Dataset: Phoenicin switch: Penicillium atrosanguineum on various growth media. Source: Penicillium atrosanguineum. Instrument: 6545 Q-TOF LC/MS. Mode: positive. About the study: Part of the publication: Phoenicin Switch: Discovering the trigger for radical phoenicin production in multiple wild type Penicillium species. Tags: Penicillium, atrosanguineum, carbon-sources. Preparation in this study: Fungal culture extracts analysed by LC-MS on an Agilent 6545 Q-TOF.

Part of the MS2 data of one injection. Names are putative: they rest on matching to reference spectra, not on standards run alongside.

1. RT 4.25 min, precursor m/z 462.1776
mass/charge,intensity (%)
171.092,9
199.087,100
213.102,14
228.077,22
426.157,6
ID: C24H24N5O5+; most likely C24H23N5O5 as [M+H]+. No structure assigned. Likely class: Diazanaphthalenes.
Peaks:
171.092: C11H11N2+
199.087: C12H11N2O+
213.102: C13H13N2O+
228.077: C12H10N3O2+
426.157: C24H20N5O3+ loss of 2 H2O
Possible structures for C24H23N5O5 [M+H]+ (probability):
3-hydroxyfumiquinazoline a, CC1NC2N(C1=O)c1ccccc1C2(O)CC1C(=O)NC(C)(O)c2nc3ccccc3c(=O)n21 17%
none of these 83%

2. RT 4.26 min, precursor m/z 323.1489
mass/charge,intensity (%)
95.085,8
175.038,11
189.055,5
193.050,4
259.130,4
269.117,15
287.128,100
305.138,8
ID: C17H23O6+; most likely C17H22O6 as [M+H]+. No structure assigned.
Peaks:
95.085: C7H11+
175.038: C10H7O3+
189.055: C11H9O3+
193.050: C10H9O4+
269.117: C17H17O3+ loss of 3 H2O
287.128: C17H19O4+ loss of 2 H2O
305.138: C17H21O5+ loss of H2O

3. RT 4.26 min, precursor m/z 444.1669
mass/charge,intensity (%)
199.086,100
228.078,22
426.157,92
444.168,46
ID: C24H22N5O4+; most likely C24H21N5O4 as [M+H]+. No structure assigned.
Peaks:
199.086: C12H11N2O+
228.078: C14H12O3+•
426.157: C24H20N5O3+ loss of H2O
444.168: C24H22N5O4+ precursor
Possible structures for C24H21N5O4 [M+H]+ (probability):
BRD-K35234321-001-01-9, CC1C(=O)N2c3ccccc3C3(O)CC4C(=O)NC(C)(c5nc6ccccc6c(=O)n54)N1C23 40%
Fumiquinazoline, CC1NC2N(C1=O)c1ccccc1C21CC2C(=O)NC(C)(O1)c1nc3ccccc3c(=O)n12 4%
none of these 56%

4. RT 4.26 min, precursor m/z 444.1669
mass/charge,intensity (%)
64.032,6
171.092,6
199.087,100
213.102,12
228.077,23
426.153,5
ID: Composition C24H22N5O4+; not identified further.
Peaks:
171.092: C11H11N2+
199.087: C12H11N2O+
213.102: C13H13N2O+
228.077: C12H10N3O2+

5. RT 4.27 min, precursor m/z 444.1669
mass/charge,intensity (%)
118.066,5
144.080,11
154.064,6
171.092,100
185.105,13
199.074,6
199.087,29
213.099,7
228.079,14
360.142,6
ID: Composition C24H22N5O4+; not identified further. Likely class: Diazanaphthalenes.
Peaks:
118.066: C8H8N+
144.080: C10H10N+
171.092: C11H11N2+
199.087: C12H11N2O+

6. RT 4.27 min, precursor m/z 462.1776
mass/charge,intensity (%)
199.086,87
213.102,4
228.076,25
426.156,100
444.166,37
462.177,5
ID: C24H24N5O5+; most likely C24H23N5O5 as [M+H]+. No structure assigned. Likely class: Diazanaphthalenes.
Peaks:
199.086: C12H11N2O+
213.102: C13H13N2O+
228.076: C12H10N3O2+
426.156: C24H20N5O3+ loss of 2 H2O
444.166: C24H22N5O4+ loss of H2O
462.177: C24H24N5O5+ precursor
Possible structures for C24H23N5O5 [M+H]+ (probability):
3-hydroxyfumiquinazoline a, CC1NC2N(C1=O)c1ccccc1C2(O)CC1C(=O)NC(C)(O)c2nc3ccccc3c(=O)n21 18%
none of these 82%

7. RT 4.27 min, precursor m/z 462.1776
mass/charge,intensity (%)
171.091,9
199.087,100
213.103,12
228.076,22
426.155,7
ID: C24H24N5O5+; most likely C24H23N5O5 as [M+H]+. No structure assigned.
Peaks:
171.091: C11H11N2+
199.087: C12H11N2O+
213.103: C13H13N2O+
228.076: C12H10N3O2+
426.155: C24H20N5O3+ loss of 2 H2O
Possible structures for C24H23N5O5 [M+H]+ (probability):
3-hydroxyfumiquinazoline a, CC1NC2N(C1=O)c1ccccc1C2(O)CC1C(=O)NC(C)(O)c2nc3ccccc3c(=O)n21 17%
none of these 83%

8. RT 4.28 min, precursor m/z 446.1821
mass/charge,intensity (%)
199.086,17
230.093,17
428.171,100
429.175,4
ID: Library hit: Fumiquinazoline a; C24H23N5O4; [M+H]+; CC1NC2N(C1=O)c1ccccc1C2(O)CC1C(=O)NC(C)c2nc3ccccc3c(=O)n21.
Peaks:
199.086: C12H11N2O+
230.093: C12H12N3O2+
428.171: C24H22N5O3+ loss of H2O

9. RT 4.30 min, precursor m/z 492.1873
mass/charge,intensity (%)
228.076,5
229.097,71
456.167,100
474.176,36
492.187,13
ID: C25H26N5O6+; most likely C25H25N5O6 as [M+H]+. No structure assigned.
Peaks:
228.076: C12H10N3O2+
229.097: C13H13N2O2+
456.167: C25H22N5O4+ loss of 2 H2O
474.176: C25H24N5O5+ loss of H2O
492.187: C25H26N5O6+ precursor
Possible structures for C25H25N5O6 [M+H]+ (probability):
CC1(CO)NC2N(C1=O)c1ccccc1C2(O)CC1C(=O)NC(C)(O)c2nc3ccccc3c(=O)n21 (in silico) 11%
none of these 89%

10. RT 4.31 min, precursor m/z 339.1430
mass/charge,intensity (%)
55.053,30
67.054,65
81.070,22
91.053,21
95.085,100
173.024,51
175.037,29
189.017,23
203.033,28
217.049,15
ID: C17H23O7+; most likely C17H22O7 as [M+H]+. No structure assigned.
Peaks:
55.053: C4H7+
67.054: C5H7+
81.070: C6H9+
91.053: C7H7+
95.085: C7H11+

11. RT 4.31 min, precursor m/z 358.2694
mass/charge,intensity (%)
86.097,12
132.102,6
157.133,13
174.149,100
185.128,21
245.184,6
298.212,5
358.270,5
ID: C18H36N3O4+; most likely C18H35N3O4 as [M+H]+. No structure assigned. Likely class: Polypeptides.
Peaks:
86.097: C5H12N+
132.102: C6H14NO2+
157.133: C8H17N2O+
174.149: C9H20NO2+
185.128: C9H17N2O2+
298.212: C15H28N3O3+ loss of C3H8O
358.270: C18H36N3O4+ precursor

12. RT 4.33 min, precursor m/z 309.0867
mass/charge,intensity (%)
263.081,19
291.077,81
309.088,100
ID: C17H13N2O4+; most likely C17H12N2O4 as [M+H]+. No structure assigned.
Peaks:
263.081: C16H11N2O2+ loss of CH2O2
291.077: C17H11N2O3+ loss of H2O
309.088: C17H13N2O4+ precursor
Possible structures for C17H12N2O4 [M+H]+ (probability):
Flazin, O=C(O)c1cc2c([nH]c3ccccc32)c(-c2ccc(CO)o2)n1 43%
Chaetominedione, O=c1[nH]c(=O)c(-c2ccc(CO)o2)c2[nH]c3ccccc3cc1-2 8%
O=C(O)CN1C(=O)c2ccccc2N2C(=O)c3ccccc3C12 4%
none of these 45%

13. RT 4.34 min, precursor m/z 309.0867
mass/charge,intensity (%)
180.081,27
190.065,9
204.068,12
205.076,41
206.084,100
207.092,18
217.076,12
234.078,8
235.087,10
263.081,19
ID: C17H13N2O4+; most likely C17H12N2O4 as [M+H]+. No structure assigned.
Peaks:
180.081: C13H10N+
190.065: C14H8N+
204.068: C14H8N2+•
205.076: C14H9N2+
206.084: C14H10N2+•
207.092: C14H11N2+
217.076: C15H9N2+ loss of C2H4O4
235.087: C15H11N2O+ loss of C2H2O3
263.081: C16H11N2O2+ loss of CH2O2
Possible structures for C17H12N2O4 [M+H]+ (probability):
Flazin, O=C(O)c1cc2c([nH]c3ccccc32)c(-c2ccc(CO)o2)n1 47%
O=C1c2ccncc2-c2[nH]c(=O)c3cc(CO)c(CO)cc3c21 8%
O=C1c2ncccc2-c2[nH]c(=O)c3cc(CO)c(CO)cc3c21 7%
O=C1c2cnccc2-c2[nH]c(=O)c3cc(CO)c(CO)cc3c21 6%
Cc1c(C(=O)O)cc2n(c1=O)C(O)c1cc3ccccc3nc1-2 (in silico) 3%
none of these 29%

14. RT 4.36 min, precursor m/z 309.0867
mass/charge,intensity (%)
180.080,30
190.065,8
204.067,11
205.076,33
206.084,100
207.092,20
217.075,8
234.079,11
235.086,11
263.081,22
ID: C17H13N2O4+; most likely C17H12N2O4 as [M+H]+. No structure assigned.
Peaks:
180.080: C13H10N+
190.065: C14H8N+
204.067: C14H8N2+•
205.076: C14H9N2+
206.084: C14H10N2+•
207.092: C14H11N2+
234.079: C15H10N2O+•
235.086: C15H11N2O+ loss of C2H2O3
263.081: C16H11N2O2+ loss of CH2O2
Possible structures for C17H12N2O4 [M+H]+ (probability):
Flazin, O=C(O)c1cc2c([nH]c3ccccc32)c(-c2ccc(CO)o2)n1 47%
O=C1c2ccncc2-c2[nH]c(=O)c3cc(CO)c(CO)cc3c21 8%
O=C1c2ncccc2-c2[nH]c(=O)c3cc(CO)c(CO)cc3c21 7%
O=C1c2cnccc2-c2[nH]c(=O)c3cc(CO)c(CO)cc3c21 6%
Cc1c(C(=O)O)cc2n(c1=O)C(O)c1cc3ccccc3nc1-2 (in silico) 3%
none of these 29%

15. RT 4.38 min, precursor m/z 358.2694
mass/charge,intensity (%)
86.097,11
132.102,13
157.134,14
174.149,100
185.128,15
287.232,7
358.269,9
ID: C18H36N3O4+; most likely C18H35N3O4 as [M+H]+. No structure assigned.
Peaks:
86.097: C5H12N+
132.102: C6H14NO2+
174.149: C9H20NO2+
185.128: C9H17N2O2+
287.232: C15H31N2O3+ loss of C3H5NO
358.269: C18H36N3O4+ precursor

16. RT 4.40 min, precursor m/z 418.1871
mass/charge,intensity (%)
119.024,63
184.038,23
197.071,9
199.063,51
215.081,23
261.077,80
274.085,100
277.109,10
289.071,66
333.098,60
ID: C23H24N5O3+; most likely C23H23N5O3 as [M+H]+. No structure assigned.
Peaks:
184.038: C11H6NO2+
197.071: C12H9N2O+
199.063: C12H9NO2+•
215.081: C12H11N2O2+
261.077: C15H9N4O+
274.085: C16H10N4O+•
289.071: C16H9N4O2+
333.098: C18H13N4O3+ loss of C5H11N

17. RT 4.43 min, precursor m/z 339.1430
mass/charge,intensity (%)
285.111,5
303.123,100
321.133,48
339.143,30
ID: C17H23O7+; most likely C17H22O7 as [M+H]+. No structure assigned.
Peaks:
285.111: C17H17O4+ loss of 3 H2O
303.123: C17H19O5+ loss of 2 H2O
321.133: C17H21O6+ loss of H2O
339.143: C17H23O7+ precursor

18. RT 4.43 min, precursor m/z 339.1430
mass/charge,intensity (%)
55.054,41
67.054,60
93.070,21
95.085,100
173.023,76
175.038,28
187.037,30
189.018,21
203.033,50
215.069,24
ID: C17H23O7+; most likely C17H22O7 as [M+H]+. No structure assigned.
Peaks:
55.054: C4H7+
67.054: C5H7+
93.070: C7H9+
95.085: C7H11+
175.038: C10H7O3+

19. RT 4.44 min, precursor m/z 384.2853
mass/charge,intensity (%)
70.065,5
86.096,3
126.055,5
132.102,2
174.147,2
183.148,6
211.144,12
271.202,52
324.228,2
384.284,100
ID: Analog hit: diprotin A | CCC(C)C(N)C(=O)N1CCCC1C(=O)NC(C(=O)O)C(C)CC | [M+H]+ | delta +42.0470 | +C3H6. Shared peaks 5, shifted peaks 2. Likely C20H37N3O4, observed as [M+H]+. Treat the relationship as a lead only.
Peaks:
70.065: C4H8N+
86.096: C5H12N+
126.055: C6H8NO2+
132.102: C6H14NO2+
183.148: C10H19N2O+
211.144: C11H19N2O2+
271.202: C14H27N2O3+
384.284: C20H38N3O4+ precursor

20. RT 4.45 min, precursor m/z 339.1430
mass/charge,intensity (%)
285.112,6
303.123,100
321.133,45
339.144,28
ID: C17H23O7+; most likely C17H22O7 as [M+H]+. No structure assigned.
Peaks:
285.112: C17H17O4+ loss of 3 H2O
303.123: C17H19O5+ loss of 2 H2O
321.133: C17H21O6+ loss of H2O
339.144: C17H23O7+ precursor

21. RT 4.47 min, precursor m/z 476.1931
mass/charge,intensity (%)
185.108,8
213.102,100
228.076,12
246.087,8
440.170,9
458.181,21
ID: Level 3: related to the [M+H]+ ion of Scequinadoline I, CC(C)C1(O)NC(=O)C(CC2(O)c3ccccc3N3C(=O)C(C)(C)NC32)n2c1nc1ccccc1c2=O, with -C2H4 (-28.0313 Da). 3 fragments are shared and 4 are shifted. Ion C25H26N5O5+, neutral C25H25N5O5. The formula is firmer than the structure.
Peaks:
185.108: C12H13N2+
213.102: C13H13N2O+
228.076: C12H10N3O2+
246.087: C12H12N3O3+
440.170: C25H22N5O3+ loss of 2 H2O
458.181: C25H24N5O4+ loss of H2O

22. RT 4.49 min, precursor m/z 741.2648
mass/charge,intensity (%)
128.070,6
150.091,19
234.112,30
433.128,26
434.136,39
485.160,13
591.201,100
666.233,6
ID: No confident match or formula.

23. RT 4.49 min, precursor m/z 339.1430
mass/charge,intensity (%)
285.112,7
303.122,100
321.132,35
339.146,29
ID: C17H23O7+; most likely C17H22O7 as [M+H]+. No structure assigned.
Peaks:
285.112: C17H17O4+ loss of 3 H2O
303.122: C17H19O5+ loss of 2 H2O
321.132: C17H21O6+ loss of H2O
339.146: C17H23O7+ precursor

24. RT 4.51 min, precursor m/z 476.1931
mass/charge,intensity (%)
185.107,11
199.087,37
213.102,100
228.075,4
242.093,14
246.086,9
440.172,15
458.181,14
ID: C25H26N5O5+; most likely C25H25N5O5 as [M+H]+. No structure assigned. Likely class: Diazanaphthalenes.
Peaks:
185.107: C12H13N2+
199.087: C12H11N2O+
213.102: C13H13N2O+
242.093: C15H14O3+•
440.172: C25H22N5O3+ loss of 2 H2O
458.181: C25H24N5O4+ loss of H2O

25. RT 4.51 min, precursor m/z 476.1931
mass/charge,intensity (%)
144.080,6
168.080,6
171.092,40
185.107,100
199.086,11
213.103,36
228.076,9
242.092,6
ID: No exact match. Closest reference: Scequinadoline I, CC(C)C1(O)NC(=O)C(CC2(O)c3ccccc3N3C(=O)C(C)(C)NC32)n2c1nc1ccccc1c2=O ([M+H]+ 504.2241), shifted by -28.0313 (-C2H4). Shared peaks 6, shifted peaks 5. Formula C25H25N5O5, [M+H]+. Treat the relationship as a lead only.
Peaks:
144.080: C10H10N+
168.080: C12H10N+
185.107: C12H13N2+
199.086: C12H11N2O+
213.103: C13H13N2O+
228.076: C12H10N3O2+

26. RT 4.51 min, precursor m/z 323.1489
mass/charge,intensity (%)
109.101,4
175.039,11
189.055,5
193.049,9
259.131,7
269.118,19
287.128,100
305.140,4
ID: C17H23O6+; most likely C17H22O6 as [M+H]+. No structure assigned.
Peaks:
109.101: C8H13+
175.039: C10H7O3+
189.055: C11H9O3+
193.049: C10H9O4+
269.118: C17H17O3+ loss of 3 H2O
287.128: C17H19O4+ loss of 2 H2O

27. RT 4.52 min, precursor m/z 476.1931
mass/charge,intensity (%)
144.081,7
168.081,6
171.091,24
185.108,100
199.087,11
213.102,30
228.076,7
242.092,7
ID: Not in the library, but it fragments like Scequinadoline I (CC(C)C1(O)NC(=O)C(CC2(O)c3ccccc3N3C(=O)C(C)(C)NC32)n2c1nc1ccccc1c2=O) offset by -28.0313 = -C2H4. (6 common, 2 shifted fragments) Ion C25H26N5O5+, neutral C25H25N5O5. Treat the relationship as a lead only.
Peaks:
144.081: C10H10N+
168.081: C12H10N+
185.108: C12H13N2+
199.087: C12H11N2O+
213.102: C13H13N2O+
228.076: C12H10N3O2+

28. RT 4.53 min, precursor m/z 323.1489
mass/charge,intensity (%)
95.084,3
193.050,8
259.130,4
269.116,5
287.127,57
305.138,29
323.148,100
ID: C17H23O6+; most likely C17H22O6 as [M+H]+. No structure assigned.
Peaks:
193.050: C10H9O4+
269.116: C17H17O3+ loss of 3 H2O
287.127: C17H19O4+ loss of 2 H2O
305.138: C17H21O5+ loss of H2O
323.148: C17H23O6+ precursor

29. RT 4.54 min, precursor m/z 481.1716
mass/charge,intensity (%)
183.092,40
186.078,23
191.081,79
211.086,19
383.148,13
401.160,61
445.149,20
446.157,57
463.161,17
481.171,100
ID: C24H25N4O7+; most likely C24H24N4O7 as [M+H]+. No structure assigned.
Peaks:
183.092: C12H11N2+
186.078: C11H10N2O+•
191.081: C10H11N2O2+
211.086: C13H11N2O+
445.149: C24H21N4O5+ loss of 2 H2O
446.157: C24H22N4O5+•
463.161: C24H23N4O6+ loss of H2O
481.171: C24H25N4O7+ precursor
Possible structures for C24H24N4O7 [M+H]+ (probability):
CC(O)c1nc2ccccc2c(=O)n1C(CC1(O)c2ccccc2N2C(=O)C(C)N(O)C21)C(=O)O (in silico) 10%
none of these 90%

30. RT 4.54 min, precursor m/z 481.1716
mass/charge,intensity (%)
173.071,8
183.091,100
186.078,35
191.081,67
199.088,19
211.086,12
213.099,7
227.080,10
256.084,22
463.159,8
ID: C24H25N4O7+; most likely C24H24N4O7 as [M+H]+. No structure assigned.
Peaks:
173.071: C10H9N2O+
183.091: C12H11N2+
186.078: C11H10N2O+•
191.081: C10H11N2O2+
211.086: C13H11N2O+
256.084: C14H12N2O3+•
463.159: C24H23N4O6+ loss of H2O

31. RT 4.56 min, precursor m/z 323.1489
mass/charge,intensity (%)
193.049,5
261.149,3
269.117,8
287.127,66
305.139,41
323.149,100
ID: C17H23O6+; most likely C17H22O6 as [M+H]+. No structure assigned.
Peaks:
193.049: C10H9O4+
261.149: C16H21O3+ loss of CH2O3
269.117: C17H17O3+ loss of 3 H2O
287.127: C17H19O4+ loss of 2 H2O
305.139: C17H21O5+ loss of H2O
323.149: C17H23O6+ precursor

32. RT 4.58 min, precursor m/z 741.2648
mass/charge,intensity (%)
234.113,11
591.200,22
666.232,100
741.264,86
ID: Unassigned.

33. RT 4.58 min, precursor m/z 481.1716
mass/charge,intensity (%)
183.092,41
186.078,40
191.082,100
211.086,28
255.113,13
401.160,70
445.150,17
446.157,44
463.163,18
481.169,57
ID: C24H25N4O7+; most likely C24H24N4O7 as [M+H]+. No structure assigned.
Peaks:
183.092: C12H11N2+
186.078: C11H10N2O+•
191.082: C10H11N2O2+
211.086: C13H11N2O+
255.113: C15H15N2O2+
445.150: C24H21N4O5+ loss of 2 H2O
446.157: C24H22N4O5+•
481.169: C24H25N4O7+ precursor
Possible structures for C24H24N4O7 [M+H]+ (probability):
CC(O)c1nc2ccccc2c(=O)n1C(CC1(O)c2ccccc2N2C(=O)C(C)N(O)C21)C(=O)O (in silico) 10%
none of these 90%

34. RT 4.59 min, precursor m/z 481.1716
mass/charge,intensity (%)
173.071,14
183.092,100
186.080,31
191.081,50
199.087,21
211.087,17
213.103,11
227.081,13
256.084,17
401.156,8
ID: C24H25N4O7+; most likely C24H24N4O7 as [M+H]+. No structure assigned. Likely class: Carboxylic acids and derivatives.
Peaks:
173.071: C10H9N2O+
183.092: C12H11N2+
191.081: C10H11N2O2+
199.087: C12H11N2O+
211.087: C13H11N2O+
227.081: C13H11N2O2+
256.084: C14H12N2O3+•

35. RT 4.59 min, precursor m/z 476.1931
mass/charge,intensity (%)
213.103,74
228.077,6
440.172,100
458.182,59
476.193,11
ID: C25H26N5O5+; most likely C25H25N5O5 as [M+H]+. No structure assigned.
Peaks:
213.103: C13H13N2O+
228.077: C12H10N3O2+
440.172: C25H22N5O3+ loss of 2 H2O
458.182: C25H24N5O4+ loss of H2O
476.193: C25H26N5O5+ precursor
Possible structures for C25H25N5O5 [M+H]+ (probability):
CC1(C)NC2N(C1=O)c1ccccc1C2(O)CC1C(=O)NC(C)(O)c2nc3ccccc3c(=O)n21 (in silico) 19%
none of these 81%

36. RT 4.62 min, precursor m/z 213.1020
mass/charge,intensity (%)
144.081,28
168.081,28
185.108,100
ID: Composition C13H13N2O+; not identified further. Possibly formed in the source.
Peaks:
144.081: C10H10N+ loss of C3H3NO
168.081: C12H10N+ loss of CH3NO
185.108: C12H13N2+ loss of CO

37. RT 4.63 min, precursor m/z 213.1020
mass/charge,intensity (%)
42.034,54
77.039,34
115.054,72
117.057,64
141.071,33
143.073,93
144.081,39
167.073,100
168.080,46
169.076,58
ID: Composition C13H13N2O+; not identified further. Possibly formed in the source.
Peaks:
42.034: C2H4N+
77.039: C6H5+
115.054: C9H7+ loss of C4H6N2O
117.057: C8H7N+•
141.071: C11H9+ loss of C2H4N2O
143.073: C10H9N+•
144.081: C10H10N+ loss of C3H3NO
167.073: C12H9N+•
168.080: C12H10N+ loss of CH3NO
169.076: C11H9N2+ loss of C2H4O

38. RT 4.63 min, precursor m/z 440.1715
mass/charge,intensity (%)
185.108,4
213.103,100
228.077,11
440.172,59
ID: Composition C25H22N5O3+; not identified further.
Peaks:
185.108: C12H13N2+
213.103: C13H13N2O+
228.077: C12H10N3O2+
440.172: C25H22N5O3+ precursor
